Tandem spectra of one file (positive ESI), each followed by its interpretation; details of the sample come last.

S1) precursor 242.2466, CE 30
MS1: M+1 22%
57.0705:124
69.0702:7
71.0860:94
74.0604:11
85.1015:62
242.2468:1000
The ion is C15H32NO+. Observed at 13.3 min.
Annotated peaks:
  57.0705: C4H9+ loss of C11H23NO
  69.0702: C5H9+ loss of C10H23NO
  71.0860: C5H11+ loss of C10H21NO
  74.0604: C3H8NO+ loss of C12H24
  85.1015: C6H13+ loss of C9H19NO
  242.2468: precursor

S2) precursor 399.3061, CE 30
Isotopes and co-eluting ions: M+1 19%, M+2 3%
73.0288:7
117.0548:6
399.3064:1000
Likely formula C21H44O5 ([M+Na]+, ion C21H44NaO5+). This ion alone may not settle the call. Observed at 13.3 min.
Annotated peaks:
  73.0288: C3H5O2+
  117.0548: C5H9O3+
  399.3064: precursor

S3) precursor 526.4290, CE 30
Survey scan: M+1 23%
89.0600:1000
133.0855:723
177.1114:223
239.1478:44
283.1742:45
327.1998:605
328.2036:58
Likely formula C27H56O8 ([M+NH4]+, ion C27H60NO8+). Likely class: Organooxygen compounds. Observed at 13.4 min.
Structure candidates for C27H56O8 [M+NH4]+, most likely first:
  CCCCCCCCCCCCCOCCOCCOCCOCCOCCOCCOCCO 19%
  CCCCCCCCCCCC(C)OCCOCCOCCOCCOCCOCCOCCO (in silico) 10%
  other 71%
Annotated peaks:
  239.1478: C10H23O6+
  283.1742: C12H27O7+

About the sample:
Sample origin: Homo sapiens
Sample: treatment: nicotinamide 10 mM for 6 h, then pyruvate deprivation; material: colorectal cancer cells; method: positive mode, HSS T3 reversed phase; strain: RKO; time: 72 h pyruvate deprivation; sample source: cell
Title: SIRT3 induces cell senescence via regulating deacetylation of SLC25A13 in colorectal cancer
